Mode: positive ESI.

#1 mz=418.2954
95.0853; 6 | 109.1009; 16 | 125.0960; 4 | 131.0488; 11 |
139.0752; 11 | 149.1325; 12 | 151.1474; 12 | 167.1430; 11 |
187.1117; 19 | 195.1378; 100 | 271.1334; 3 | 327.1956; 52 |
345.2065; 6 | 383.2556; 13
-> C25H40NO4+; most likely C25H36O4 as [M+NH4]+. No structure assigned. Confidence 0.92. Retention 10.6 min.
Peak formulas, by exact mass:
m/z 95.0853 C7H11+
m/z 109.1009 C8H13+
m/z 131.0488 C9H7O+
m/z 139.0752 C8H11O2+
m/z 149.1325 C11H17+
m/z 151.1474 C11H19+
m/z 167.1430 C11H19O+
m/z 187.1117 C13H15O+
m/z 195.1378 C12H19O2+
m/z 345.2065 C21H29O4+ (loss of C4H11N)

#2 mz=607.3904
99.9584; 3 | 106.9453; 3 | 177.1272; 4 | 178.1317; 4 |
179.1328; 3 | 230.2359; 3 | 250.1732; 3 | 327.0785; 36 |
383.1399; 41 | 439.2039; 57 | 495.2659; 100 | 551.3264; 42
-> C38H56O4P+; most likely C38H55O4P as [M+H]+. No structure assigned. Likely class: Organic phosphoric acids and derivatives. Confidence 0.96. Retention 11.1 min.
Possible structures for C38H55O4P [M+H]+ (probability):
CC(C)(C)c1ccc(OP(=O)(Oc2ccc(C(C)(C)C)cc2C(C)(C)C)Oc2ccc(C(C)(C)C)cc2C(C)(C)C)cc1 (in silico) (0.15)
(2-tert-butylphenyl) bis(2,4-ditert-butylphenyl) phosphate, CC(C)(C)c1ccc(OP(=O)(Oc2ccccc2C(C)(C)C)Oc2ccc(C(C)(C)C)cc2C(C)(C)C)c(C(C)(C)C)c1 (0.14)
not listed (0.71)
Peak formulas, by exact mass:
m/z 327.0785 C18H16O4P+
m/z 383.1399 C22H24O4P+
m/z 439.2039 C26H32O4P+
m/z 495.2659 C30H40O4P+
m/z 551.3264 C34H48O4P+ (loss of C4H8)

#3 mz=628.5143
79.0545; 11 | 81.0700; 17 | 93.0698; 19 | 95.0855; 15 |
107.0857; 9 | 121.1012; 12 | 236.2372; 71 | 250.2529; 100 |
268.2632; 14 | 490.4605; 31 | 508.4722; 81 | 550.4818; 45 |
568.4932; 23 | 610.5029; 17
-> C36H70NO7+; most likely C36H69NO7 as [M+H]+. No structure assigned. Likely class: Carboxylic acids and derivatives. Confidence 0.99. Retention 11.4 min.
Peak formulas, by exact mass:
m/z 79.0545 C6H7+
m/z 81.0700 C6H9+
m/z 93.0698 C7H9+
m/z 95.0855 C7H11+
m/z 107.0857 C8H11+
m/z 121.1012 C9H13+
m/z 236.2372 C16H30N+
m/z 250.2529 C17H32N+
m/z 268.2632 C17H34NO+
m/z 490.4605 C32H60NO2+
m/z 508.4722 C32H62NO3+
m/z 550.4818 C34H64NO4+ (loss of C2H6O3)
m/z 568.4932 C34H66NO5+ (loss of C2H4O2)
m/z 610.5029 C36H68NO6+ (loss of H2O)

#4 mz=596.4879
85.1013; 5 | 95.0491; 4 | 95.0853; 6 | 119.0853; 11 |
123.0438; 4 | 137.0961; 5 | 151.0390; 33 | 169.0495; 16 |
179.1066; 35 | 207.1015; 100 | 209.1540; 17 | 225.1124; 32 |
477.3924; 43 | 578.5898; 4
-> C35H66NO6+; most likely C35H62O6 as [M+NH4]+. No structure assigned. Confidence 0.93. Retention 11.4 min.
Peak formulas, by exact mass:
m/z 85.1013 C6H13+
m/z 95.0853 C7H11+
m/z 119.0853 C9H11+
m/z 137.0961 C9H13O+
m/z 151.0390 C8H7O3+
m/z 169.0495 C8H9O4+
m/z 179.1066 C11H15O2+
m/z 207.1015 C12H15O3+
m/z 209.1540 C13H21O2+
m/z 225.1124 C12H17O4+
m/z 477.3924 C30H53O4+

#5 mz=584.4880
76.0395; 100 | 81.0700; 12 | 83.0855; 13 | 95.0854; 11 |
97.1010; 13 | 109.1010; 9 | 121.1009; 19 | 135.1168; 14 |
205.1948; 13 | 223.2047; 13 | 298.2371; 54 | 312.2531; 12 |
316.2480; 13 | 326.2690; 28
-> Ion formula C34H66NO6+; adduct and structure open. Likely class: Carboxylic acids and derivatives. Confidence 0.97. Retention 11.6 min.
Peak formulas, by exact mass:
m/z 76.0395 C2H6NO2+
m/z 81.0700 C6H9+
m/z 83.0855 C6H11+
m/z 95.0854 C7H11+
m/z 97.1010 C7H13+
m/z 109.1010 C8H13+
m/z 121.1009 C9H13+
m/z 135.1168 C10H15+
m/z 205.1948 C15H25+
m/z 223.2047 C15H27O+
m/z 298.2371 C17H32NO3+
m/z 312.2531 C18H34NO3+
m/z 316.2480 C17H34NO4+
m/z 326.2690 C19H36NO3+

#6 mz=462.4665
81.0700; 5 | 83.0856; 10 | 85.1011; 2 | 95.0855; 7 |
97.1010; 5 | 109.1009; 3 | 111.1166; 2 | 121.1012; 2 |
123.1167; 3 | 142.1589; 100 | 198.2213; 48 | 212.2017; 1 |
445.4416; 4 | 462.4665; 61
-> Ion formula C31H60NO+; adduct and structure open. Confidence 0.95. Retention 11.7 min.
Peak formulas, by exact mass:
m/z 81.0700 C6H9+
m/z 83.0856 C6H11+
m/z 95.0855 C7H11+
m/z 97.1010 C7H13+
m/z 142.1589 C9H20N+
m/z 198.2213 C13H28N+
m/z 445.4416 C31H57O+ (loss of NH3)
m/z 462.4665 C31H60NO+ (precursor)

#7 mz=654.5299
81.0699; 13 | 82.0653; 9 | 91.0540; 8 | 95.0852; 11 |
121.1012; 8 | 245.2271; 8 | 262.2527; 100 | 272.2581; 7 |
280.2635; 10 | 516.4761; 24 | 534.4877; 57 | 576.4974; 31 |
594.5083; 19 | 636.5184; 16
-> C38H72NO7+; most likely C38H71NO7 as [M+H]+. No structure assigned. Confidence 0.99. Retention 11.7 min.
Peak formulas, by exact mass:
m/z 81.0699 C6H9+
m/z 82.0653 C5H8N+
m/z 91.0540 C7H7+
m/z 95.0852 C7H11+
m/z 121.1012 C9H13+
m/z 245.2271 C18H29+
m/z 262.2527 C18H32N+
m/z 272.2581 C16H34NO2+
m/z 280.2635 C18H34NO+
m/z 516.4761 C34H62NO2+
m/z 534.4877 C34H64NO3+
m/z 576.4974 C36H66NO4+ (loss of C2H6O3)
m/z 594.5083 C36H68NO5+ (loss of C2H4O2)
m/z 636.5184 C38H70NO6+ (loss of H2O)

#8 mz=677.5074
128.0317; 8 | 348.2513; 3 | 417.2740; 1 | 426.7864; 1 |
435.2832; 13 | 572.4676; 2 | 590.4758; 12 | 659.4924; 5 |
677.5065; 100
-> C37H70N2NaO7+; most likely C37H70N2O7 as [M+Na]+. No structure assigned. Likely class: Carboxylic acids and derivatives. Confidence 0.96. Retention 12.3 min.
Possible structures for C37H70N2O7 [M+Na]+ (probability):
CC(C)CCCCCCCCCCCC(=O)OC(CCCCCCCCCCCC(C)C)CC(=O)NCC(=O)NC(CO)C(=O)O (0.48)
NAGlySer 15:0/17:0, CCCCCCCCCCCCCCC(=O)OC(CCCCCCCC)CCCCCCCC(=O)NCC(=O)NC(CO)C(=O)O (0.07)
CCCC(C)CCCCCCCCCC(CC(=O)NCC(=O)NC(CO)C(=O)O)OC(=O)CCCCCCCCCCCC(C)C (0.05)
not listed (0.40)
Peak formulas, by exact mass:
m/z 128.0317 C3H7NNaO3+
m/z 348.2513 C19H35NNaO3+
m/z 435.2832 C22H40N2NaO5+
m/z 572.4676 C36H62NO4+
m/z 677.5065 C37H70N2NaO7+ (precursor)

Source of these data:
Instrument: Q Exactive
Method: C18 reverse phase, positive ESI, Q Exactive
Run type: blank
Dataset: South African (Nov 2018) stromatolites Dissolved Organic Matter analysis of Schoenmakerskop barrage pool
